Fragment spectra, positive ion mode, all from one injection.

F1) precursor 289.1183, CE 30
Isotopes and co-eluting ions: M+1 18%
strong (>30%): 289.1204 [C15H17N2O4+ (precursor)] 272.0912 [C15H14NO4+ loss of NH3] 216.1021 [C13H14NO2+ loss of C2H3NO2] 170.0965 [C12H12N+]
medium (5-30%): 226.0862 [C14H12NO2+ loss of CH5NO2] 210.0907 [C14H12NO+ loss of CH5NO3] 198.0912 [C13H12NO+ loss of C2H5NO3] 188.0710 [C11H10NO2+] 182.0965 [C13H12N+] 180.0808 [C13H10N+]
Assignment: Ion C15H17N2O4+, likely [M+H]+ of C15H16N2O4; structure open. Observed at 6.1 min.
Ranked candidates for C15H16N2O4 [M+H]+: O=C(O)CCC1NC(C(=O)O)Cc2c1[nH]c1ccccc21: 0.27 | other: 0.73

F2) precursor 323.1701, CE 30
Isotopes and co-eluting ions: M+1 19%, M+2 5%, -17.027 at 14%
strong (>30%): 164.1071 103.0389 [C4H7O3+] 89.0598 [C4H9O2+] 87.0442 [C4H7O2+]
medium (5-30%): 210.1128 191.0913 [C8H15O5+] 147.0653 [C6H11O4+] 133.0859 131.0703 [C6H11O3+] 96.0444
Assignment: Ion formula C14H27O8+; adduct and structure open. Observed at 5.4 min.
Ranked candidates for C14H26O8 [M+H]+: 1,4,7,10,13,16,19-heptaoxacyclohenicosan-2-one, O=C1COCCOCCOCCOCCOCCOCCO1: 0.43 | other: 0.57

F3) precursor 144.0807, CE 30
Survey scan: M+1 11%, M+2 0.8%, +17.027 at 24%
strong (>30%): 144.0808 [C10H10N+ (precursor)]
medium (5-30%): 117.0699 [C9H9+ loss of HCN]
weak (<5%): 115.0543 [C9H7+ loss of CH3N] 99.0440
Assignment: Ion formula C10H10N+; adduct and structure open. Observed at 5.1 min.

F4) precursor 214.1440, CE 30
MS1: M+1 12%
strong (>30%): 214.1437 [C11H20NO3+ (precursor)] 196.1332 [C11H18NO2+ loss of H2O]
medium (5-30%): 124.1122 [C8H14N+ loss of C3H6O3] 62.0606 [C2H8NO+]
weak (<5%): 197.1361 170.1177 [C9H16NO2+ loss of C2H4O] 141.0002 107.0856 98.0605 79.0544
Assignment: Ion formula C11H20NO3+; adduct and structure open. Observed at 6.4 min.

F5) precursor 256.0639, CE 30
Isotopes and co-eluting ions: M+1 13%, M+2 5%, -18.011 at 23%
strong (>30%): 238.0534 [C11H12NO3S+ loss of H2O] 210.0584 [C10H12NO2S+ loss of CH2O2] 192.0477 [C10H10NOS+ loss of CH2O2 + H2O]
medium (5-30%): 256.0644 [C11H14NO4S+ (precursor)] 193.1383 168.0480 [C8H10NOS+ loss of C3H4O3] 164.0538 150.0371 [C8H8NS+] 102.0917 69.0703 [C5H9+]
Assignment: Ion C11H14NO4S+, likely [M+H]+ of C11H13NO4S; structure open. Observed at 5.3 min.

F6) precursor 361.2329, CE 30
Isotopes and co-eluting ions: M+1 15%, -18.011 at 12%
strong (>30%): 325.2123 [C17H29N2O4+ loss of 2 H2O] 166.1227 [C10H16NO+] 81.0337 [C5H5O+]
medium (5-30%): 343.2245 326.2153 325.1767 184.1329 [C10H18NO2+] 97.0525 86.0966 [C5H12N+] 70.0656 [C4H8N+]
Assignment: Formula C17H32N2O6 ([M+H]+), rings plus double bonds: 3. No structure assigned. Observed at 5.7 min.

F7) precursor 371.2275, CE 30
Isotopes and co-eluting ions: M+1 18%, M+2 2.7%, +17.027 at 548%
strong (>30%): 133.0857 89.0597 [C4H9O2+]
medium (5-30%): 371.2272 [C16H35O9+ (precursor)] 177.1119 [C8H17O4+]
weak (<5%): 327.2010 283.1749 221.1382 107.0702 87.0441
Assignment: Ion formula C16H35O9+; adduct and structure open. Observed at 5.9 min.

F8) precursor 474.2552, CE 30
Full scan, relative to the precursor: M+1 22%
strong (>30%): 385.2077 [C17H29N4O6+ loss of C3H7NO2] 286.1392 [C12H20N3O5+] 229.1185 [C10H17N2O4+] 201.1231 [C9H17N2O3+] 157.0974 [C7H13N2O2+] 129.1023 [C6H13N2O+] 72.0813 [C4H10N+]
medium (5-30%): 357.2140 [C16H29N4O5+] 246.1452 [C10H20N3O4+] 86.0966 [C5H12N+]
Assignment: Ion C20H36N5O8+, likely [M+H]+ of C20H35N5O8; structure open. Likely class: Polypeptides. Observed at 5.5 min.

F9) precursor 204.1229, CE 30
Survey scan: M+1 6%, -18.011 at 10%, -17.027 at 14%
strong (>30%): 186.1121 [C9H16NO3+ loss of H2O] 90.0549 [C3H8NO2+] 60.0450 [C2H6NO+]
medium (5-30%): 204.1225 [C9H18NO4+ (precursor)] 188.0710 144.1380 144.1018 [C7H14NO2+ loss of C2H4O2] 98.0233 [C4H4NO2+] 72.0449 [C3H6NO+] 69.0704 [C5H9+]
Assignment: Ion formula C9H18NO4+; adduct and structure open. Likely class: Carboxylic acids and derivatives. Observed at 5.7 min.

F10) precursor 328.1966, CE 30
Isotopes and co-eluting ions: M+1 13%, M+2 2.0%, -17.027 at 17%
strong (>30%): 311.1699 [C13H27O8+ loss of NH3] 117.0545 [C5H9O3+] 89.0597 [C4H9O2+]
medium (5-30%): 283.1748 [C12H27O7+ loss of CH3NO] 177.1120 [C8H17O4+] 133.0858 98.9840 73.0288 [C3H5O2+] 70.0656 59.0497 [C3H7O+]
Assignment: Ion C13H30NO8+, likely [M+NH4]+ of C13H26O8; structure open. Observed at 6.1 min.
Ranked candidates for C13H26O8 [M+NH4]+: O=COCCOCCOCCOCCOCCOCCO: 0.45 | COC(=O)COCCOCCOCCOCCOCCO: 0.11 | other: 0.44

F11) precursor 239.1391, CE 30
strong (>30%): 239.1376 [C12H19N2O3+ (precursor)] 221.1287 [C12H17N2O2+ loss of H2O] 197.1291 [C10H17N2O2+ loss of C2H2O] 175.1230 [C11H15N2+ loss of CH2O2 + H2O] 134.0962 [C9H12N+] 89.0598
medium (5-30%): 225.0880 211.1441 [C11H19N2O2+ loss of CO] 133.0860 84.0812 [C5H10N+]
Assignment: Ion formula C12H19N2O3+; adduct and structure open. Observed at 5.9 min.

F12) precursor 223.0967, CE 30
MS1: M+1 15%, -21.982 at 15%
strong (>30%): 163.0754 [C10H11O2+ loss of C2H4O2] 131.0491 [C9H7O+ loss of C3H8O3]
medium (5-30%): 205.0862 [C12H13O3+ loss of H2O] 165.0546 [C9H9O3+ loss of C3H6O] 161.0597 [C10H9O2+ loss of C2H6O2] 149.0236 [C8H5O3+ loss of C4H10O] 137.0597 [C8H9O2+ loss of C4H6O2] 121.0648 [C8H9O+] 103.0544 [C8H7+] 93.0699 [C7H9+]
Assignment: Ion formula C12H15O4+; adduct and structure open. Observed at 6.2 min.

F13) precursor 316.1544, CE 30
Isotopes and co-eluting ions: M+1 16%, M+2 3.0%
strong (>30%): 316.1532 [C18H22NO4+ (precursor)] 298.1436 [C18H20NO3+ loss of H2O] 164.0705 [C9H10NO2+] 135.0803 [C9H11O+] 107.0491 [C7H7O+]
medium (5-30%): 182.0807 [C9H12NO3+] 137.0599 [C8H9O2+] 85.0283 [C4H5O2+]
weak (<5%): 162.0547 [C9H8NO2+] 86.0965 [C5H12N+]
Assignment: Ion C18H22NO4+, likely [M+H]+ of C18H21NO4; structure open. Observed at 5.3 min.
Ranked candidates for C18H21NO4 [M+H]+: CC(Cc1ccc(O)cc1)N1Cc2c(O)cc(O)cc2C(O)C1: 0.13 | CC(Cc1ccc(O)cc1)NCC(O)c1ccc2c(c1)OCO2 (in silico): 0.04 | CC(Cc1ccc(O)cc1)NCC(=O)c1ccc(O)c(CO)c1 (in silico): 0.03 | other: 0.80

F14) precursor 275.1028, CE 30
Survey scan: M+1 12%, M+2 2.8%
strong (>30%): 202.0863 [C12H12NO2+ loss of C2H3NO2] 184.0756 [C12H10NO+ loss of C2H5NO3] 159.0918 [C10H11N2+]
medium (5-30%): 275.1024 [C14H15N2O4+ (precursor)] 258.0756 [C14H12NO4+ loss of NH3] 188.0700 [C11H10NO2+ loss of C3H5NO2] 168.0807 [C12H10N+] 156.0809 [C11H10N+] 130.0649 [C9H8N+] 118.0650 [C8H8N+]
Assignment: Formula only (level 4): C14H14N2O4, [M+H]+. Observed at 6.2 min.

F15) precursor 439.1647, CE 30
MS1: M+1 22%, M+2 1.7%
strong (>30%): 290.1134 [C14H16N3O4+] 130.0650 [C9H8N+] 60.0449 [C2H6NO+]
medium (5-30%): 439.1652 [C19H27N4O6S+ (precursor)] 262.1177 [C13H16N3O3+] 255.0761 227.0816 175.0861 [C10H11N2O+] 158.0601 [C10H8NO+] 157.0759 [C10H9N2+]
Assignment: Ion C19H27N4O6S+, likely [M+H]+ of C19H26N4O6S; structure open. Likely class: Carboxylic acids and derivatives. Observed at 6.1 min.
Ranked candidates for C19H26N4O6S [M+H]+: CSCCC(NC(=O)C(CC1(O)C=Nc2ccccc21)NC(=O)C(N)CO)C(=O)O (in silico): 0.12 | other: 0.88

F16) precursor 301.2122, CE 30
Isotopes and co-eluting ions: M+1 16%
strong (>30%): 285.1234 159.0918 [C10H11N2+] 142.1227 [C8H16NO+]
medium (5-30%): 301.2119 [C15H29N2O4+ (precursor)] 170.0603 132.0808 [C9H10N+] 116.0707 [C5H10NO2+] 114.0551 [C5H8NO2+] 74.0605 [C3H8NO+] 70.0657 [C4H8N+]
Assignment: Ion C15H29N2O4+, likely [M+H]+ of C15H28N2O4; structure open. Observed at 6.3 min.

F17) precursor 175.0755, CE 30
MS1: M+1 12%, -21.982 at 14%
strong (>30%): 133.0646 [C9H9O+ loss of C2H2O]
medium (5-30%): 175.0751 [C11H11O2+ (precursor)] 147.0804 [C10H11O+ loss of CO] 145.0644 [C10H9O+ loss of CH2O] 107.0489 [C7H7O+ loss of C4H4O] 105.0696 [C8H9+ loss of C3H2O2]
weak (<5%): 131.0491 119.0855 [C9H11+ loss of C2O2] 91.0542 87.0442
Assignment: Ion formula C11H11O2+; adduct and structure open. Possibly formed in the source. Observed at 6.3 min.

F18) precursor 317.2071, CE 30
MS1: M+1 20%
strong (>30%): 158.1175 [C8H16NO2+]
medium (5-30%): 317.2065 [C15H29N2O5+ (precursor)] 158.0815 [C7H12NO3+] 112.1120 [C7H14N+]
weak (<5%): 271.2010 [C14H27N2O3+ loss of CH2O2] 132.1018 98.0599 [C5H8NO+] 90.0549 86.0966 [C5H12N+] 69.0704
Assignment: Ion C15H29N2O5+, likely [M+H]+ of C15H28N2O5; structure open. Observed at 5.9 min.
Ranked candidates for C15H28N2O5 [M+H]+: CC(C)CC(NC(=O)C(C)NC(CC(C)C)C(=O)O)C(=O)O (in silico): 0.09 | CCC(C)C(NC(=O)C(C)NC(CC(C)C)C(=O)O)C(=O)O (in silico): 0.04 | other: 0.87

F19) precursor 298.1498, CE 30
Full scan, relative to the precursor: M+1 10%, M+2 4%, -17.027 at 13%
strong (>30%): 117.0546 [C5H9O3+]
medium (5-30%): 281.1227 [C11H21O8+ loss of NH3] 235.1174 [C10H19O6+ loss of CH5NO2] 223.1181 [C9H19O6+ loss of C2H5NO2] 133.0862 103.0754 [C5H11O2+] 103.0388 [C4H7O3+] 89.0597 [C4H9O2+] 87.0442 [C4H7O2+] 59.0497 [C3H7O+]
Assignment: Ion formula C11H24NO8+; adduct and structure open. Likely class: Carboxylic acids and derivatives. Observed at 5.8 min.

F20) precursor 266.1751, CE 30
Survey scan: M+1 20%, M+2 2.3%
strong (>30%): 266.1749 [C15H24NO3+ (precursor)]
medium (5-30%): 204.1384 [C13H18NO+ loss of C2H6O2]
weak (<5%): 222.1492 [C13H20NO2+ loss of C2H4O] 176.1436 [C12H18N+ loss of C3H6O3] 117.0544 [C5H9O3+] 106.0651 [C7H8N+] 89.0599 68.0637 68.0595 59.0497 [C3H7O+]
Assignment: Ion formula C15H24NO3+; adduct and structure open. Observed at 5.8 min.

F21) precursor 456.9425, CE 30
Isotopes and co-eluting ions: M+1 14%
strong (>30%): 456.9425 [C13H19Br2N2O4S+ (precursor)] 261.8860 [C7H6Br2N+]
medium (5-30%): 376.9850 [C13H19Br2N2O+ loss of SO3] 229.1547 116.1068 [C6H14NO+] 81.0700 [C6H9+] 70.0656 [C4H8N+]
weak (<5%): 262.8900 86.0963
Assignment: Ion C13H19Br2N2O4S+, likely [M+H]+ of C13H18Br2N2O4S; structure open. Likely class: Benzene and substituted derivatives. Observed at 6.4 min.
Ranked candidates for C13H18Br2N2O4S [M+H]+: Nc1c(Br)cc(Br)cc1CNC1CCC(OS(=O)(=O)O)CC1 (in silico): 0.07 | Nc1c(Br)cc(Br)cc1CNC1CCCC(OS(=O)(=O)O)C1 (in silico): 0.05 | O=S(=O)(O)Nc1c(Br)cc(Br)cc1CNC1CCC(O)CC1 (in silico): 0.03 | other: 0.85

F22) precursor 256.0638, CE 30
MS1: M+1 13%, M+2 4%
strong (>30%): 210.0582 [C10H12NO2S+ loss of CH2O2]
medium (5-30%): 256.0638 [C11H14NO4S+ (precursor)] 238.0531 [C11H12NO3S+ loss of H2O] 192.0475 [C10H10NOS+ loss of CH2O2 + H2O] 168.0476 [C8H10NOS+ loss of C3H4O3]
weak (<5%): 228.1230 211.0616 167.0813 164.1069 164.0525 [C9H10NS+ loss of C2H4O4]
Assignment: Ion C11H14NO4S+, likely [M+H]+ of C11H13NO4S; structure open. Observed at 5.9 min.

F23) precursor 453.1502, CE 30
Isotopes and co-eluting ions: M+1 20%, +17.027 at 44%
strong (>30%): 291.0977 [C14H15N2O5+] 130.0651 [C9H8N+]
medium (5-30%): 333.1078 [C16H17N2O6+] 273.0856 172.0756 [C11H10NO+] 144.0807 [C10H10N+] 134.0448 [C4H8NO4+] 88.0394 [C3H6NO2+]
weak (<5%): 292.0995 85.0285 [C4H5O2+]
Assignment: Ion C20H25N2O10+, likely [M+H]+ of C20H24N2O10; structure open. Observed at 5.1 min.
Ranked candidates for C20H24N2O10 [M+H]+: O=C(O)CC(NC(=O)Cc1cn(C2OC(CO)C(O)C(O)C2O)c2ccccc12)C(=O)O (in silico): 0.16 | other: 0.84

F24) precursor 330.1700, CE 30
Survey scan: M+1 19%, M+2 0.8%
strong (>30%): 330.1698 [C19H24NO4+ (precursor)] 178.0861 [C10H12NO2+] 135.0802 [C9H11O+] 107.0490 [C7H7O+]
medium (5-30%): 312.1595 [C19H22NO3+ loss of H2O] 196.0966 [C10H14NO3+] 163.0751 [C10H11O2+] 161.0596 [C10H9O2+] 98.9841
weak (<5%): 150.0913 [C9H12NO+]
Assignment: Ion C19H24NO4+, likely [M+H]+ of C19H23NO4; structure open. Observed at 5.7 min.
Ranked candidates for C19H23NO4 [M+H]+: CC(Cc1ccc(O)cc1)NC1CCc2c(ccc(O)c2O)C1O: 0.37 | CC(Cc1ccc(O)cc1)N1CC(O)c2cc(O)cc(O)c2C1C: 0.09 | other: 0.54

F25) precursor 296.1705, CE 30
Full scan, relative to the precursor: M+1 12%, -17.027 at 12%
strong (>30%): 103.0389 [C4H7O3+] 89.0598 [C4H9O2+] 87.0442 [C4H7O2+]
medium (5-30%): 296.1736 [C12H26NO7+ (precursor)] 279.1447 [C12H23O7+ loss of NH3] 158.1176 [C8H16NO2+] 147.0653 [C6H11O4+] 133.0860 131.0703 [C6H11O3+] 59.0497 [C3H7O+]
Assignment: Ion formula C12H26NO7+; adduct and structure open. Observed at 6.0 min.

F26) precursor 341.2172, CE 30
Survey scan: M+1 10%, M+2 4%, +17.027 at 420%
strong (>30%): 133.0858 89.0597 [C4H9O2+]
medium (5-30%): 341.2168 [C15H33O8+ (precursor)] 283.1750 [C12H27O7+ loss of C3H6O] 177.1122 [C8H17O4+] 117.0545 [C5H9O3+] 103.0390 [C4H7O3+] 87.0441 [C4H7O2+] 59.0497 [C3H7O+]
weak (<5%): 73.0289 [C3H5O2+]
Assignment: Ion C15H33O8+, likely [M+H]+ of C15H32O8; structure open. Likely class: Organooxygen compounds. Observed at 6.1 min.
Ranked candidates for C15H32O8 [M+H]+: CC(O)COCCOCCOCCOCCOCCOCCO: 0.26 | COCCOCCOCCOCCOCCOCCOCCO: 0.21 | OCCCOCCOCCOCCOCCOCCOCCO: 0.10 | CC(CO)OCCOCCOCCOCCOCCOCCO (in silico): 0.08 | other: 0.35

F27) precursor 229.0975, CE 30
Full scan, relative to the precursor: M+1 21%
strong (>30%): 229.0971 [C13H13N2O2+ (precursor)] 183.0918 [C12H11N2+ loss of CH2O2] 86.0967
medium (5-30%): 201.1233 116.0709
weak (<5%): 184.0964 141.1021 88.0395 [C3H6NO2+] 70.0658 [C4H8N+] 69.0701 [C5H9+]
Assignment: Ion formula C13H13N2O2+; adduct and structure open. Observed at 5.8 min.
Ranked candidates: N-Acetyltryptophan, CC(=O)NC(Cc1c[nH]c2ccccc12)C(=O)O as [M+H-H2O]+: 0.07 | CC1=NC(C(=O)O)Cc2c1[nH]c1ccccc21 as [M+H]+: 0.03 | 1,4,5,10-tetrahydrophenazine-1-carboxylic acid, O=C(O)C1C=CCC2=C1Nc1ccccc1N2 as [M+H]+: 0.03 | other: 0.87

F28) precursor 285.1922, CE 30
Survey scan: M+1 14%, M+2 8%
strong (>30%): 285.1923 [C13H25N4O3+ (precursor)] 170.1289 [C8H16N3O+] 70.0656 [C4H8N+]
medium (5-30%): 240.1716 222.1595 [C12H20N3O+ loss of CH5NO2] 159.1386 [C9H19O2+] 116.0707 [C5H10NO2+] 100.1121 [C6H14N+] 71.0861 [C5H11+] 57.0704 [C4H9+]
Assignment: Ion C13H25N4O3+, likely [M+H]+ of C13H24N4O3; structure open. Likely class: Carboxylic acids and derivatives. Observed at 5.4 min.

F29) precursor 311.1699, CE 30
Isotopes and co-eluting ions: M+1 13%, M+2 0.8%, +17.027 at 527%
strong (>30%): 133.0859 117.0545 [C5H9O3+] 89.0597 [C4H9O2+] 73.0288 [C3H5O2+]
medium (5-30%): 283.1755 [C12H27O7+ loss of CO] 177.1120 [C8H17O4+] 87.0442 [C4H7O2+] 59.0497 [C3H7O+]
weak (<5%): 267.1801 [C12H27O6+ loss of CO2] 161.0809 [C7H13O4+]
Assignment: Ion formula C13H27O8+; adduct and structure open. Observed at 6.1 min.

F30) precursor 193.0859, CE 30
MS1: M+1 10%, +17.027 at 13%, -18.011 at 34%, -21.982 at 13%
strong (>30%): 133.0647 [C9H9O+ loss of C2H4O2]
medium (5-30%): 175.0758 [C11H11O2+ loss of H2O] 170.9731 147.0807 [C10H11O+ loss of CH2O2] 135.0443 [C8H7O2+ loss of C3H6O] 133.1011 107.0491 [C7H7O+ loss of C4H6O2] 105.0702 [C8H9+ loss of C3H4O3]
weak (<5%): 134.0684 59.0499 [C3H7O+]
Assignment: Ion formula C11H13O3+; adduct and structure open. Observed at 6.2 min.

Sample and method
Acquired on: Thermo Scientific Q Exactive Plus
